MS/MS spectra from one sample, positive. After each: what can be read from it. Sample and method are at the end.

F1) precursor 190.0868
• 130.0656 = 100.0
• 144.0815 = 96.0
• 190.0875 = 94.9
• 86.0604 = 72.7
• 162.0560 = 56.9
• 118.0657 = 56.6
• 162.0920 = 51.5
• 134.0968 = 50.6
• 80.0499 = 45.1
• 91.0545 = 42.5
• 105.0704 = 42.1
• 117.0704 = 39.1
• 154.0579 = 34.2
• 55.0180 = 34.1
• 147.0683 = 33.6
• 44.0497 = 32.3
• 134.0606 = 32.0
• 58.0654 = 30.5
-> The ion is C11H12NO2+. Energy setting: 60.
Peaks:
- m/z 190.0875 C11H12NO2+ precursor
- m/z 162.0920 C10H12NO+ (CO lost)
- m/z 162.0560 C9H8NO2+ (C2H4 lost)
- m/z 147.0683 C9H9NO+•
- m/z 144.0815 C10H10N+ (CH2O2 lost)
- m/z 134.0968 C9H12N+ (C2O2 lost)
- m/z 134.0606 C8H8NO+ (C3H4O lost)
- m/z 130.0656 C9H8N+ (C2H4O2 lost)
- m/z 118.0657 C8H8N+ (C3H4O2 lost)
- m/z 117.0704 C9H9+ (C2H3NO2 lost)
- m/z 105.0704 C8H9+ (C3H3NO2 lost)
- m/z 91.0545 C7H7+ (C4H5NO2 lost)
- m/z 86.0604 C4H8NO+
- m/z 80.0499 C5H6N+
- m/z 58.0654 C3H8N+
- m/z 55.0180 C3H3O+
- m/z 44.0497 C2H6N+
Possible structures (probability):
- 4% Indole-3-propionic acid, O=C(O)CCc1c[nH]c2ccccc12 as [M+H]+
- 4% 5-oxa-10-azatricyclo[8.3.0.02,6]tridec-7-ene-4,11-dione, O=C1CC2C(C=CCN3C(=O)CCC23)O1 as [M+H-H2O]+
- 4% Louisianin A, C=CCc1c[nH]c(=O)c2c1C(=O)CC2 as [M+H]+
- 88% not listed

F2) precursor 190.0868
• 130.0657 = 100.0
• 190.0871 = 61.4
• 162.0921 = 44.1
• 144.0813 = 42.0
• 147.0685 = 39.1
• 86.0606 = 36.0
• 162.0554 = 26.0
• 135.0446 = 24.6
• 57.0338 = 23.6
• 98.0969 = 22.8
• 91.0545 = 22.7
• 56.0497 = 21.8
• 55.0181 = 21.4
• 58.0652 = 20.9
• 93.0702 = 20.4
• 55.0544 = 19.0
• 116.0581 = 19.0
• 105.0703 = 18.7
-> The ion is C11H12NO2+. Energy setting: 60.
Peaks:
- m/z 190.0871 C11H12NO2+ precursor
- m/z 162.0921 C10H12NO+ (CO lost)
- m/z 162.0554 C9H8NO2+ (C2H4 lost)
- m/z 147.0685 C9H9NO+•
- m/z 144.0813 C10H10N+ (CH2O2 lost)
- m/z 135.0446 C8H7O2+ (C3H5N lost)
- m/z 130.0657 C9H8N+ (C2H4O2 lost)
- m/z 105.0703 C8H9+ (C3H3NO2 lost)
- m/z 93.0702 C7H9+ (C4H3NO2 lost)
- m/z 91.0545 C7H7+ (C4H5NO2 lost)
- m/z 86.0606 C4H8NO+
- m/z 58.0652 C3H8N+
- m/z 57.0338 C3H5O+
- m/z 56.0497 C3H6N+
- m/z 55.0544 C4H7+
- m/z 55.0181 C3H3O+

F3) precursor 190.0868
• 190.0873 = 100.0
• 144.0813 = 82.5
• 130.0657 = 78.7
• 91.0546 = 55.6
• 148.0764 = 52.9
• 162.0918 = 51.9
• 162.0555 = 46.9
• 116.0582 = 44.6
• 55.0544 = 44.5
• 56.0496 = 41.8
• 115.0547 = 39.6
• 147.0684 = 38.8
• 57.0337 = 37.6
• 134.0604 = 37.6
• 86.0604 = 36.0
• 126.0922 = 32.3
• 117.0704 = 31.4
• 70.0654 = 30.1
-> Unknown. Energy setting: 60.

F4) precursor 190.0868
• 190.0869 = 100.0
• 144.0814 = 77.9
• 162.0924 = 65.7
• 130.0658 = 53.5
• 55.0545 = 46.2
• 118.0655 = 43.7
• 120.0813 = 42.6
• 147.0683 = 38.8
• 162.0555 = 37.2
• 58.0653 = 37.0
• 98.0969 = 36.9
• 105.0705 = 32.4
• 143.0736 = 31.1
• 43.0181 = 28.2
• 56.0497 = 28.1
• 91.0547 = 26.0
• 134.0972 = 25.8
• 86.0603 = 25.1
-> The ion is C11H12NO2+. Energy setting: 60.
Peaks:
- m/z 190.0869 C11H12NO2+ precursor
- m/z 162.0924 C10H12NO+ (CO lost)
- m/z 162.0555 C9H8NO2+ (C2H4 lost)
- m/z 147.0683 C9H9NO+•
- m/z 144.0814 C10H10N+ (CH2O2 lost)
- m/z 143.0736 C10H9N+•
- m/z 134.0972 C9H12N+ (C2O2 lost)
- m/z 130.0658 C9H8N+ (C2H4O2 lost)
- m/z 120.0813 C8H10N+ (C3H2O2 lost)
- m/z 118.0655 C8H8N+ (C3H4O2 lost)
- m/z 105.0705 C8H9+ (C3H3NO2 lost)
- m/z 91.0547 C7H7+ (C4H5NO2 lost)
- m/z 86.0603 C4H8NO+
- m/z 58.0653 C3H8N+
- m/z 56.0497 C3H6N+
- m/z 55.0545 C4H7+
- m/z 43.0181 C2H3O+

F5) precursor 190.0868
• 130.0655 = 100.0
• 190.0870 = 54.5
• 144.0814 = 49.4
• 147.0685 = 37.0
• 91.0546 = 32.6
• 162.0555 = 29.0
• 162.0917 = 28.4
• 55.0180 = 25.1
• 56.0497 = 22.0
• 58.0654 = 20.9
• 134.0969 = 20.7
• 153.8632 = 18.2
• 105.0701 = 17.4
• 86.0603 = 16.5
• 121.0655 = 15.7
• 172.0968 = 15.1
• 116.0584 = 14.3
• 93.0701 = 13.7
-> The ion is C11H12NO2+. Energy setting: 60.
Peaks:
- m/z 190.0870 C11H12NO2+ precursor
- m/z 162.0917 C10H12NO+ (CO lost)
- m/z 162.0555 C9H8NO2+ (C2H4 lost)
- m/z 147.0685 C9H9NO+•
- m/z 144.0814 C10H10N+ (CH2O2 lost)
- m/z 134.0969 C9H12N+ (C2O2 lost)
- m/z 130.0655 C9H8N+ (C2H4O2 lost)
- m/z 121.0655 C8H9O+ (C3H3NO lost)
- m/z 105.0701 C8H9+ (C3H3NO2 lost)
- m/z 93.0701 C7H9+ (C4H3NO2 lost)
- m/z 91.0546 C7H7+ (C4H5NO2 lost)
- m/z 86.0603 C4H8NO+
- m/z 58.0654 C3H8N+
- m/z 56.0497 C3H6N+
- m/z 55.0180 C3H3O+
Possible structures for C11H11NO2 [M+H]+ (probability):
- 14% Indole-3-propionic acid, O=C(O)CCc1c[nH]c2ccccc12
- 86% not listed

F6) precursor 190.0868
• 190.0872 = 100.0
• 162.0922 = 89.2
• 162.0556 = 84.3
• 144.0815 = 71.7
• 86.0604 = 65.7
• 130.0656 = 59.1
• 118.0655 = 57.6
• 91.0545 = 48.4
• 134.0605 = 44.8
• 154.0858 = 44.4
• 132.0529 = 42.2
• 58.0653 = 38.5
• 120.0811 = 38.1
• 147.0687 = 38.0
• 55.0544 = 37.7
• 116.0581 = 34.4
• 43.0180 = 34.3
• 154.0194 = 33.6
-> The ion is C11H12NO2+. Energy setting: 60.
Peaks:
- m/z 190.0872 C11H12NO2+ precursor
- m/z 162.0922 C10H12NO+ (CO lost)
- m/z 162.0556 C9H8NO2+ (C2H4 lost)
- m/z 147.0687 C9H9NO+•
- m/z 144.0815 C10H10N+ (CH2O2 lost)
- m/z 134.0605 C8H8NO+ (C3H4O lost)
- m/z 130.0656 C9H8N+ (C2H4O2 lost)
- m/z 120.0811 C8H10N+ (C3H2O2 lost)
- m/z 118.0655 C8H8N+ (C3H4O2 lost)
- m/z 91.0545 C7H7+ (C4H5NO2 lost)
- m/z 86.0604 C4H8NO+
- m/z 58.0653 C3H8N+
- m/z 55.0544 C4H7+
- m/z 43.0180 C2H3O+

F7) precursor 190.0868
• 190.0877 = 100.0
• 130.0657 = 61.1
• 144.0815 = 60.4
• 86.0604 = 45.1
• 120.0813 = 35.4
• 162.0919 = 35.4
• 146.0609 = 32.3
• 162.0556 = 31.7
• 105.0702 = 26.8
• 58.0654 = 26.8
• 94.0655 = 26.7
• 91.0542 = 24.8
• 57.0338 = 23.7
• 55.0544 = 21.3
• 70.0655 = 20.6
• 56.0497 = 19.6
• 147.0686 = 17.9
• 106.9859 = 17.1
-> C11H12NO2+; most likely C11H11NO2 as [M+H]+. No structure assigned. Energy setting: 60.
Peaks:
- m/z 190.0877 C11H12NO2+ precursor
- m/z 162.0919 C10H12NO+ (CO lost)
- m/z 162.0556 C9H8NO2+ (C2H4 lost)
- m/z 147.0686 C9H9NO+•
- m/z 146.0609 C9H8NO+ (C2H4O lost)
- m/z 144.0815 C10H10N+ (CH2O2 lost)
- m/z 130.0657 C9H8N+ (C2H4O2 lost)
- m/z 120.0813 C8H10N+ (C3H2O2 lost)
- m/z 105.0702 C8H9+ (C3H3NO2 lost)
- m/z 94.0655 C6H8N+ (C5H4O2 lost)
- m/z 91.0542 C7H7+ (C4H5NO2 lost)
- m/z 86.0604 C4H8NO+
- m/z 70.0655 C4H8N+
- m/z 58.0654 C3H8N+
- m/z 57.0338 C3H5O+
- m/z 56.0497 C3H6N+
- m/z 55.0544 C4H7+

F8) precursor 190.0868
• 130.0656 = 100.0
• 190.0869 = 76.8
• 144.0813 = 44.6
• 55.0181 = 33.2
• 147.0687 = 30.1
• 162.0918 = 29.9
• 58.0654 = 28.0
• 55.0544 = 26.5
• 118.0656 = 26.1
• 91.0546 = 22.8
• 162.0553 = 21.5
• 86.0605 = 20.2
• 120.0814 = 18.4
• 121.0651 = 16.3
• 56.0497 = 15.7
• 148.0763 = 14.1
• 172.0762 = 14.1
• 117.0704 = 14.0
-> The ion is C11H12NO2+. Energy setting: 60.
Peaks:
- m/z 190.0869 C11H12NO2+ precursor
- m/z 172.0762 C11H10NO+ (H2O lost)
- m/z 162.0918 C10H12NO+ (CO lost)
- m/z 162.0553 C9H8NO2+ (C2H4 lost)
- m/z 148.0763 C9H10NO+ (C2H2O lost)
- m/z 147.0687 C9H9NO+•
- m/z 144.0813 C10H10N+ (CH2O2 lost)
- m/z 130.0656 C9H8N+ (C2H4O2 lost)
- m/z 121.0651 C8H9O+ (C3H3NO lost)
- m/z 120.0814 C8H10N+ (C3H2O2 lost)
- m/z 118.0656 C8H8N+ (C3H4O2 lost)
- m/z 117.0704 C9H9+ (C2H3NO2 lost)
- m/z 91.0546 C7H7+ (C4H5NO2 lost)
- m/z 86.0605 C4H8NO+
- m/z 58.0654 C3H8N+
- m/z 56.0497 C3H6N+
- m/z 55.0544 C4H7+
- m/z 55.0181 C3H3O+

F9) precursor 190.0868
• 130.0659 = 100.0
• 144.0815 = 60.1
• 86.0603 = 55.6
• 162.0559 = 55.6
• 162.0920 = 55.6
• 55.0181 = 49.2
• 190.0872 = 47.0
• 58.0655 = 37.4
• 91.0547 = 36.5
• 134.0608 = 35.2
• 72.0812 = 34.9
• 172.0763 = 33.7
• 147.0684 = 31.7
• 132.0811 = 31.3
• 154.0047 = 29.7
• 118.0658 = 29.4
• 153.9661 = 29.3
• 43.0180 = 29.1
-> C11H12NO2+; most likely C11H11NO2 as [M+H]+. No structure assigned. Energy setting: 60.
Peaks:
- m/z 190.0872 C11H12NO2+ precursor
- m/z 172.0763 C11H10NO+ (H2O lost)
- m/z 162.0920 C10H12NO+ (CO lost)
- m/z 162.0559 C9H8NO2+ (C2H4 lost)
- m/z 147.0684 C9H9NO+•
- m/z 144.0815 C10H10N+ (CH2O2 lost)
- m/z 134.0608 C8H8NO+ (C3H4O lost)
- m/z 132.0811 C9H10N+ (C2H2O2 lost)
- m/z 130.0659 C9H8N+ (C2H4O2 lost)
- m/z 118.0658 C8H8N+ (C3H4O2 lost)
- m/z 91.0547 C7H7+ (C4H5NO2 lost)
- m/z 86.0603 C4H8NO+
- m/z 58.0655 C3H8N+
- m/z 55.0181 C3H3O+
- m/z 43.0180 C2H3O+
Possible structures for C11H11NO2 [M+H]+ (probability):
- 45% Indole-3-propionic acid, O=C(O)CCc1c[nH]c2ccccc12
- 12% 2-hydroxy-3-(1H-indol-3-yl)propanal, O=CC(O)Cc1c[nH]c2ccccc12
- 43% not listed

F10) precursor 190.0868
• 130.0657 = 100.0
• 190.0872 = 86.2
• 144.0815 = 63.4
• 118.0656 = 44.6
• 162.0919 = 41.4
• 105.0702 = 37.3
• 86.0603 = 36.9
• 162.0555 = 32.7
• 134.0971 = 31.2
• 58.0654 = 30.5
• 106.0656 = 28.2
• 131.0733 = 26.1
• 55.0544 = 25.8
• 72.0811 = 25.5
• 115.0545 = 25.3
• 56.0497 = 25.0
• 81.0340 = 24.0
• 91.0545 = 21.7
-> The ion is C11H12NO2+. Energy setting: 60.
Peaks:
- m/z 190.0872 C11H12NO2+ precursor
- m/z 162.0919 C10H12NO+ (CO lost)
- m/z 162.0555 C9H8NO2+ (C2H4 lost)
- m/z 144.0815 C10H10N+ (CH2O2 lost)
- m/z 134.0971 C9H12N+ (C2O2 lost)
- m/z 131.0733 C9H9N+•
- m/z 130.0657 C9H8N+ (C2H4O2 lost)
- m/z 118.0656 C8H8N+ (C3H4O2 lost)
- m/z 115.0545 C9H7+ (C2H5NO2 lost)
- m/z 106.0656 C7H8N+ (C4H4O2 lost)
- m/z 105.0702 C8H9+ (C3H3NO2 lost)
- m/z 91.0545 C7H7+ (C4H5NO2 lost)
- m/z 86.0603 C4H8NO+
- m/z 81.0340 C5H5O+
- m/z 58.0654 C3H8N+
- m/z 56.0497 C3H6N+
- m/z 55.0544 C4H7+

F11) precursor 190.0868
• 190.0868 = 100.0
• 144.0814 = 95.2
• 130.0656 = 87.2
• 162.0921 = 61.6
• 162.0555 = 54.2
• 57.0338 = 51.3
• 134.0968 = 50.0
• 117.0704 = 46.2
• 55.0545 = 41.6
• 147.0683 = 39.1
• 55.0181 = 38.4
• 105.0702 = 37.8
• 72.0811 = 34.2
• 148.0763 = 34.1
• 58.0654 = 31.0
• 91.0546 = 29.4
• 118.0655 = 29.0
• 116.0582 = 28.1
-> C11H12NO2+; most likely C11H11NO2 as [M+H]+. No structure assigned. Energy setting: 60.
Peaks:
- m/z 190.0868 C11H12NO2+ precursor
- m/z 162.0921 C10H12NO+ (CO lost)
- m/z 162.0555 C9H8NO2+ (C2H4 lost)
- m/z 148.0763 C9H10NO+ (C2H2O lost)
- m/z 147.0683 C9H9NO+•
- m/z 144.0814 C10H10N+ (CH2O2 lost)
- m/z 134.0968 C9H12N+ (C2O2 lost)
- m/z 130.0656 C9H8N+ (C2H4O2 lost)
- m/z 118.0655 C8H8N+ (C3H4O2 lost)
- m/z 117.0704 C9H9+ (C2H3NO2 lost)
- m/z 105.0702 C8H9+ (C3H3NO2 lost)
- m/z 91.0546 C7H7+ (C4H5NO2 lost)
- m/z 58.0654 C3H8N+
- m/z 57.0338 C3H5O+
- m/z 55.0545 C4H7+
- m/z 55.0181 C3H3O+
Possible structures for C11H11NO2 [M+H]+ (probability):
- 6% Louisianin A, C=C=CC1=CN=C(O)C2CCC(=O)C12
- 4% 2-hydroxy-3-(1H-indol-3-yl)propanal, O=CC(O)Cc1c[nH]c2ccccc12
- 4% Indole-3-propionic acid, O=C(O)CCc1c[nH]c2ccccc12
- 3% [cyano(phenyl)methyl] propanoate, CCC(=O)OC(C#N)c1ccccc1
- 83% not listed

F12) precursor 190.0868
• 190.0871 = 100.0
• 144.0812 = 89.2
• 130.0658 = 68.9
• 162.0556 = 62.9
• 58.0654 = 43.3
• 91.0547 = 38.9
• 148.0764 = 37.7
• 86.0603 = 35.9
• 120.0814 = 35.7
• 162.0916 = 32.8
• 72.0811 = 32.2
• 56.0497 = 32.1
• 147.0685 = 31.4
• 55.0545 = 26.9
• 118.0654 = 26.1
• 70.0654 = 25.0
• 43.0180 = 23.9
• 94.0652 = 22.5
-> C11H12NO2+; most likely C11H11NO2 as [M+H]+. No structure assigned. Energy setting: 60.
Peaks:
- m/z 190.0871 C11H12NO2+ precursor
- m/z 162.0916 C10H12NO+ (CO lost)
- m/z 162.0556 C9H8NO2+ (C2H4 lost)
- m/z 148.0764 C9H10NO+ (C2H2O lost)
- m/z 147.0685 C9H9NO+•
- m/z 144.0812 C10H10N+ (CH2O2 lost)
- m/z 130.0658 C9H8N+ (C2H4O2 lost)
- m/z 120.0814 C8H10N+ (C3H2O2 lost)
- m/z 118.0654 C8H8N+ (C3H4O2 lost)
- m/z 94.0652 C6H8N+ (C5H4O2 lost)
- m/z 91.0547 C7H7+ (C4H5NO2 lost)
- m/z 86.0603 C4H8NO+
- m/z 70.0654 C4H8N+
- m/z 58.0654 C3H8N+
- m/z 56.0497 C3H6N+
- m/z 55.0545 C4H7+
- m/z 43.0180 C2H3O+

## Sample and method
MS platform: Thermo Orbitrap Exploris 480
Study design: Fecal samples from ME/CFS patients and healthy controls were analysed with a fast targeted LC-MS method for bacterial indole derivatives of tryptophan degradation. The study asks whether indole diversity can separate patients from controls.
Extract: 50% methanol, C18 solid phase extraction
Material: feces
Clinical group: healthy control
Sample: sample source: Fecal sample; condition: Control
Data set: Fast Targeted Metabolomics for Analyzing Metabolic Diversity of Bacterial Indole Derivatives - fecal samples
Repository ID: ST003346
